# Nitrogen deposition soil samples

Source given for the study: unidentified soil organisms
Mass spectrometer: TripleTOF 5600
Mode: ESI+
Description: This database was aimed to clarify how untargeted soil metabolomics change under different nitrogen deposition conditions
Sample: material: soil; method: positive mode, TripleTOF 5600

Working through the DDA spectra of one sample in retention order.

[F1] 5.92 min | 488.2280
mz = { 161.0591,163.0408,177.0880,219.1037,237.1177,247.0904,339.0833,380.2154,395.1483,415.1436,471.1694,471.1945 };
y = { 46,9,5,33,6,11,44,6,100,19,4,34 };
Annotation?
Composition C26H34NO8+; not identified further.
Peaks: 395.1483 C23H23O6+ loss of C3H11NO2; 161.0591 C10H9O2+

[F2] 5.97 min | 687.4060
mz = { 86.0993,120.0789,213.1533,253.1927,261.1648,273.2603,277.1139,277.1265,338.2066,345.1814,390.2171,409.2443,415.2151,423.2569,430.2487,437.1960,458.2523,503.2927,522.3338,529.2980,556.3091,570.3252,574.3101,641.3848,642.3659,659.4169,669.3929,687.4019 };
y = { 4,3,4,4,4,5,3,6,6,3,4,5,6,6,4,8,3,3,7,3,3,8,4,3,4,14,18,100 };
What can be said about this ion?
C44H52FN4O2+ fits the precursor and fragments; [M+H]+ of C44H51FN4O2. Structure not assigned.
Peaks: 687.4019 precursor; 669.3929 C44H50FN4O+ loss of H2O; 659.4169 C43H52FN4O+ loss of CO; 574.3101 C39H41FNO2+; 570.3252 C39H41FN3+; 522.3338 C36H44NO2+; 503.2927 C36H39O2+; 437.1960 C27H25N4O2+; 430.2487 C27H32N3O2+; 390.2171 C24H28N3O2+; 277.1139 C18H14FN2+; 253.1927 C14H25N2O2+

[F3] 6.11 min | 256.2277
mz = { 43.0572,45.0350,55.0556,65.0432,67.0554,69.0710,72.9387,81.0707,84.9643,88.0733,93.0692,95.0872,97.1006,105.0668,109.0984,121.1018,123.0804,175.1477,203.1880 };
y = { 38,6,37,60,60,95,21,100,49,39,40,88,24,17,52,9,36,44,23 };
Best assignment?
Composition C15H30NO2+; not identified further.
Peaks: 175.1477 C13H19+ loss of C2H11NO2; 123.0804 C8H11O+; 121.1018 C9H13+; 97.1006 C7H13+; 93.0692 C7H9+; 81.0707 C6H9+; 69.0710 C5H9+; 67.0554 C5H7+; 55.0556 C4H7+; 45.0350 C2H5O+

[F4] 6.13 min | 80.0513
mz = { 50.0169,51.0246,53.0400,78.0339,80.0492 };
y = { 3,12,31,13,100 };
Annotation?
Composition C5H6N+; not identified further. Class: Pyridines and derivatives.
Peaks: 80.0492 precursor; 53.0400 C4H5+ loss of HCN

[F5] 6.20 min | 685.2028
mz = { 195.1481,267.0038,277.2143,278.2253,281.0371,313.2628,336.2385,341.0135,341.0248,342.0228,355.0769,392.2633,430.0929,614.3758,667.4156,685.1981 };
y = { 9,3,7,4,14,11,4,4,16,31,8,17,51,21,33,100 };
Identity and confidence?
No confident match or formula.

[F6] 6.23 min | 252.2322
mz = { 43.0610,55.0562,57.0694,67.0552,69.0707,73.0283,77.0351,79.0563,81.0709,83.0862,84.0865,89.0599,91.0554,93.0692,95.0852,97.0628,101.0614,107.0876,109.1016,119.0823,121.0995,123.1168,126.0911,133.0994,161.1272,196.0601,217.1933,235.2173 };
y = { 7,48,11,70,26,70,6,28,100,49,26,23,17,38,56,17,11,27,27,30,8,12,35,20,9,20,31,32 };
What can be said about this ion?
Composition C16H30NO+; not identified further.
Peaks: 217.1933 C16H25+ loss of H2O + NH3; 126.0911 C7H12NO+; 123.1168 C9H15+; 109.1016 C8H13+; 95.0852 C7H11+; 93.0692 C7H9+; 91.0554 C7H7+; 83.0862 C6H11+; 81.0709 C6H9+; 69.0707 C5H9+; 67.0552 C5H7+; 57.0694 C4H9+

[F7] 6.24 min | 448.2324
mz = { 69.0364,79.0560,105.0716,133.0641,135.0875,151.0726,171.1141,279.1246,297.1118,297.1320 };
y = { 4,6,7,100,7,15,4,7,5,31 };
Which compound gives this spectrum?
C24H34NO7+; most likely C24H30O7 as [M+NH4]+. No structure assigned.
Peaks: 297.1320 C15H21O6+; 279.1246 C15H19O5+; 133.0641 C9H9O+

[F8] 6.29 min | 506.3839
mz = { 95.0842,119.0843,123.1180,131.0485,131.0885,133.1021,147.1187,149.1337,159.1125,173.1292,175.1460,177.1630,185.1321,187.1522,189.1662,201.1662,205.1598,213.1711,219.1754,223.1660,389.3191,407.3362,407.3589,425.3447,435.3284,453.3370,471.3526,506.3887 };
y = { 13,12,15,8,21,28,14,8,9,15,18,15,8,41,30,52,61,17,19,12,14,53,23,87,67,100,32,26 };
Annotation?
Composition C30H52NO5+; not identified further. Class: Prenol lipids.
Peaks: 506.3887 precursor; 453.3370 C30H45O3+ loss of 2 H2O + NH3; 435.3284 C30H43O2+ loss of H9NO3; 425.3447 C29H45O2+ loss of CH7NO3; 389.3191 C29H41+; 219.1754 C15H23O+; 205.1598 C14H21O+; 185.1321 C14H17+; 177.1630 C13H21+; 149.1337 C11H17+; 133.1021 C10H13+; 131.0485 C9H7O+; 123.1180 C9H15+; 119.0843 C9H11+; 95.0842 C7H11+

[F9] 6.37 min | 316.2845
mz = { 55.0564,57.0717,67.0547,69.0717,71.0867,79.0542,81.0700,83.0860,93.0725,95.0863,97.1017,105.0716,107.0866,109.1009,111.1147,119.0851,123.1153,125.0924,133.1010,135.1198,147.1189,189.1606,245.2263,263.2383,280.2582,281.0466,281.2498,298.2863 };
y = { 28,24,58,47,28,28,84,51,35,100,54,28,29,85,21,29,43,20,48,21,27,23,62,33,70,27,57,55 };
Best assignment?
Best ion formula, uncertain: C18H38NO3+.
Structure candidates for C18H34O3 [M+NH4]+, most likely first: 10-Oxooctadecanoic acid, CCCCCCCCC(=O)CCCCCCCCC(=O)O, p=7%; 12-Oxooctadecanoic acid, CCCCCCC(=O)CCCCCCCCCCC(=O)O, p=5%; other, p=88%
Peaks: 281.2498 C18H33O2+ loss of H2O + NH3; 263.2383 C18H31O+ loss of 2 H2O + NH3; 245.2263 C18H29+ loss of H9NO3; 133.1010 C10H13+; 119.0851 C9H11+; 109.1009 C8H13+; 107.0866 C8H11+; 97.1017 C7H13+; 95.0863 C7H11+; 83.0860 C6H11+; 81.0700 C6H9+; 79.0542 C6H7+; 71.0867 C5H11+; 67.0547 C5H7+

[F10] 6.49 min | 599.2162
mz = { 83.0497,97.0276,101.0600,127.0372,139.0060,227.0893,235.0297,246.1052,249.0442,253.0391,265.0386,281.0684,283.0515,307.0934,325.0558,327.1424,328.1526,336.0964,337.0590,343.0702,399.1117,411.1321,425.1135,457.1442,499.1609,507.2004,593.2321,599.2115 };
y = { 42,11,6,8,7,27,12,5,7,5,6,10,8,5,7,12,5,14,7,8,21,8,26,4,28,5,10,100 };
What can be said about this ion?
Not annotated.

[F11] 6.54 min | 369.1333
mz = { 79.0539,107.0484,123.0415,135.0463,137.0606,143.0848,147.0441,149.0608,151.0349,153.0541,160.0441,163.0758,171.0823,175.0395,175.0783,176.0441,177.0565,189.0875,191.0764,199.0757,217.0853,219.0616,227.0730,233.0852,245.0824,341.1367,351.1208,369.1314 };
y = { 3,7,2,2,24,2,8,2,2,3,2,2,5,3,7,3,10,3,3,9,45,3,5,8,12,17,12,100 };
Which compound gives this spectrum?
C21H21O6+; most likely C21H20O6 as [M+H]+. No structure assigned.
Peaks: 369.1314 precursor; 351.1208 C21H19O5+ loss of H2O; 341.1367 C20H21O5+ loss of CO; 245.0824 C14H13O4+; 217.0853 C13H13O3+; 199.0757 C13H11O2+; 175.0395 C10H7O3+; 163.0758 C10H11O2+; 153.0541 C8H9O3+; 149.0608 C9H9O2+; 147.0441 C9H7O2+; 143.0848 C11H11+; 137.0606 C8H9O2+; 107.0484 C7H7O+; 79.0539 C6H7+

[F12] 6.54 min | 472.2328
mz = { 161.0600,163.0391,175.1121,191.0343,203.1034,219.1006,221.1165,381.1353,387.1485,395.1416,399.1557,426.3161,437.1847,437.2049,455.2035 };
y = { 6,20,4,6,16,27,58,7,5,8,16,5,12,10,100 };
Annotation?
C26H34NO7+; most likely C26H30O7 as [M+NH4]+. No structure assigned.
Peaks: 455.2035 C26H31O7+ loss of NH3; 221.1165 C13H17O3+; 219.1006 C13H15O3+; 191.0343 C10H7O4+; 175.1121 C12H15O+; 163.0391 C9H7O3+; 161.0600 C10H9O2+

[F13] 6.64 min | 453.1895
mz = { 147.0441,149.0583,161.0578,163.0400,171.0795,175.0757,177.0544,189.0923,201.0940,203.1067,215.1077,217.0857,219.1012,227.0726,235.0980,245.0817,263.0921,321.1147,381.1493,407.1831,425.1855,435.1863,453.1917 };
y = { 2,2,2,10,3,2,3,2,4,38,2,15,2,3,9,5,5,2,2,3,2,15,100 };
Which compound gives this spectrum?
C26H29O7+; most likely C26H28O7 as [M+H]+. No structure assigned.
Peaks: 453.1917 precursor; 407.1831 C25H27O5+ loss of CH2O2; 381.1493 C26H21O3+ loss of H8O4; 321.1147 C20H17O4+; 263.0921 C14H15O5+; 245.0817 C14H13O4+; 235.0980 C13H15O4+; 227.0726 C14H11O3+; 219.1012 C13H15O3+; 217.0857 C13H13O3+; 215.1077 C14H15O2+; 203.1067 C13H15O2+; 189.0923 C12H13O2+; 177.0544 C10H9O3+; 175.0757 C11H11O2+; 171.0795 C12H11O+; 163.0400 C9H7O3+; 147.0441 C9H7O2+

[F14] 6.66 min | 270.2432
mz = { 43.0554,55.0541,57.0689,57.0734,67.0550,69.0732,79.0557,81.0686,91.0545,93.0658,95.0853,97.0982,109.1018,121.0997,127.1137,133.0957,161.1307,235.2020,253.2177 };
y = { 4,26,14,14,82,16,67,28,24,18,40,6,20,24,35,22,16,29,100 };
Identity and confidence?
Composition C16H32NO2+; not identified further.
Peaks: 253.2177 C16H29O2+ loss of NH3; 109.1018 C8H13+; 95.0853 C7H11+; 91.0545 C7H7+; 81.0686 C6H9+; 79.0557 C6H7+; 67.0550 C5H7+; 57.0689 C4H9+; 55.0541 C4H7+; 43.0554 C3H7+

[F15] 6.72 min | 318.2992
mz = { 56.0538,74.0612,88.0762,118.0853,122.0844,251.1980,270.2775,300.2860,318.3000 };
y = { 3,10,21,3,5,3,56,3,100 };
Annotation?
Composition C18H40NO3+; not identified further.
Structure candidates for C18H39NO3 [M+H]+, most likely first: N,N-bis(2-hydroxyethyl)tetradecan-1-amine oxide, CCCCCCCCCCCCCC[N+]([O-])(CCO)CCO, p=27%; other, p=73%
Peaks: 318.3000 precursor; 270.2775 C17H36NO+ loss of CH4O2; 118.0853 C5H12NO2+; 88.0762 C4H10NO+; 74.0612 C3H8NO+

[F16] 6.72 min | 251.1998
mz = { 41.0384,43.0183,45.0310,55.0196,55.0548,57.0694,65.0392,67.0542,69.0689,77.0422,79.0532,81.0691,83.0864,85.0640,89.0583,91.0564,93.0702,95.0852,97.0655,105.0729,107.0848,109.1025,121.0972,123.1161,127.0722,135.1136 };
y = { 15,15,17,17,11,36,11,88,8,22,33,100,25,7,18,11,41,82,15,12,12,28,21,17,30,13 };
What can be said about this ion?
Composition C16H27O2+; not identified further. Class: Fatty Acyls.
Peaks: 123.1161 C9H15+; 109.1025 C8H13+; 107.0848 C8H11+; 97.0655 C6H9O+; 95.0852 C7H11+; 93.0702 C7H9+; 85.0640 C5H9O+; 83.0864 C6H11+; 81.0691 C6H9+; 79.0532 C6H7+; 69.0689 C5H9+; 67.0542 C5H7+; 65.0392 C5H5+; 57.0694 C4H9+; 55.0548 C4H7+; 43.0183 C2H3O+; 41.0384 C3H5+

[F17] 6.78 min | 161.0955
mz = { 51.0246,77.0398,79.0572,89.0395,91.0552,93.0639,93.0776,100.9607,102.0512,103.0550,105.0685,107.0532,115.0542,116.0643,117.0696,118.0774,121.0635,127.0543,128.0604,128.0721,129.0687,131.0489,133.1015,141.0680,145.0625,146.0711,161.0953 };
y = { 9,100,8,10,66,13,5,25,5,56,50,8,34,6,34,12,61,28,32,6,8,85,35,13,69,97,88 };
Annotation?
Composition C11H13O+; not identified further.
Peaks: 161.0953 precursor; 133.1015 C10H13+ loss of CO; 131.0489 C9H7O+ loss of C2H6; 129.0687 C10H9+ loss of CH4O; 127.0543 C10H7+ loss of CH6O; 121.0635 C8H9O+ loss of C3H4; 117.0696 C9H9+ loss of C2H4O; 115.0542 C9H7+ loss of C2H6O; 105.0685 C8H9+ loss of C3H4O; 103.0550 C8H7+ loss of C3H6O; 91.0552 C7H7+ loss of C4H6O; 89.0395 C7H5+ loss of C4H8O; 77.0398 C6H5+ loss of C5H8O

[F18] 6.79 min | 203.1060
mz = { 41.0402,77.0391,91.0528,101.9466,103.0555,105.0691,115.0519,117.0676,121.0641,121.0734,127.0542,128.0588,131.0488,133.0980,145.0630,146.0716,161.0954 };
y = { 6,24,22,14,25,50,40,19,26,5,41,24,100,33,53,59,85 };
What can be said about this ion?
Composition C13H15O2+; not identified further.
Peaks: 161.0954 C11H13O+ loss of C2H2O; 131.0488 C9H7O+ loss of C4H8O; 127.0542 C10H7+ loss of C3H8O2; 121.0641 C8H9O+ loss of C5H6O; 105.0691 C8H9+ loss of C5H6O2; 103.0555 C8H7+; 77.0391 C6H5+

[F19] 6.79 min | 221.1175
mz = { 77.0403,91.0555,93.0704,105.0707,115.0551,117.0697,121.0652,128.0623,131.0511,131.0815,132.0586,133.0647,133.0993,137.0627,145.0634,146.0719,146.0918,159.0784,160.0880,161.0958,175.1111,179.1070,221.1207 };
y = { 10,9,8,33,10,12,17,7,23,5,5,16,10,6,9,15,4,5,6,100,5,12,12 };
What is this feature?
Composition C13H17O3+; not identified further.
Peaks: 179.1070 C11H15O2+ loss of C2H2O; 175.1111 C12H15O+ loss of CH2O2; 161.0958 C11H13O+ loss of C2H4O2; 145.0634 C10H9O+ loss of C3H8O2; 133.0647 C9H9O+ loss of C4H8O2; 121.0652 C8H9O+; 117.0697 C9H9+; 115.0551 C9H7+; 105.0707 C8H9+; 93.0704 C7H9+; 91.0555 C7H7+

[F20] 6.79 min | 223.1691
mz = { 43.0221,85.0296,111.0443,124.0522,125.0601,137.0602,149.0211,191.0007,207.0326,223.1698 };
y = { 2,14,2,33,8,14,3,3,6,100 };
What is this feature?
C14H23O2+; most likely C14H22O2 as [M+H]+. No structure assigned.
Peaks: 223.1698 precursor; 137.0602 C8H9O2+ loss of C6H14; 125.0601 C7H9O2+ loss of C7H14; 111.0443 C6H7O2+; 85.0296 C4H5O2+

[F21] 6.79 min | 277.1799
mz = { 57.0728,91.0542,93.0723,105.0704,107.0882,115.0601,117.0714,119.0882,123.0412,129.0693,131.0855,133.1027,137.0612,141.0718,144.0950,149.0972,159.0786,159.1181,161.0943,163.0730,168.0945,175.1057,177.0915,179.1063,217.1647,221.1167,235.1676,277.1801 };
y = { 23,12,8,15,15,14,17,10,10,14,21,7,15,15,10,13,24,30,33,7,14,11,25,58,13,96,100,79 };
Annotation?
C17H25O3+; most likely C17H24O3 as [M+H]+. No structure assigned.
Peaks: 277.1801 precursor; 235.1676 C15H23O2+ loss of C2H2O; 221.1167 C13H17O3+ loss of C4H8; 179.1063 C11H15O2+ loss of C6H10O; 177.0915 C11H13O2+; 159.1181 C12H15+; 149.0972 C10H13O+; 137.0612 C8H9O2+; 133.1027 C10H13+; 131.0855 C10H11+; 129.0693 C10H9+; 117.0714 C9H9+; 105.0704 C8H9+; 91.0542 C7H7+

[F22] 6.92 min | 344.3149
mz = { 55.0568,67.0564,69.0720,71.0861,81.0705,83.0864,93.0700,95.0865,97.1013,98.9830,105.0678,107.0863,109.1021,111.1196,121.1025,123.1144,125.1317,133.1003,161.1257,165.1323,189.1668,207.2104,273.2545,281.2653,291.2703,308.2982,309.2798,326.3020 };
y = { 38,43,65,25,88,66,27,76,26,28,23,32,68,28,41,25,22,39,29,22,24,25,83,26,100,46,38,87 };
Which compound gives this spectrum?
Composition C20H42NO3+; not identified further.
Peaks: 309.2798 C20H37O2+ loss of H2O + NH3; 291.2703 C20H35O+ loss of 2 H2O + NH3; 133.1003 C10H13+; 125.1317 C9H17+; 121.1025 C9H13+; 109.1021 C8H13+; 107.0863 C8H11+; 97.1013 C7H13+; 95.0865 C7H11+; 93.0700 C7H9+; 83.0864 C6H11+; 81.0705 C6H9+; 71.0861 C5H11+
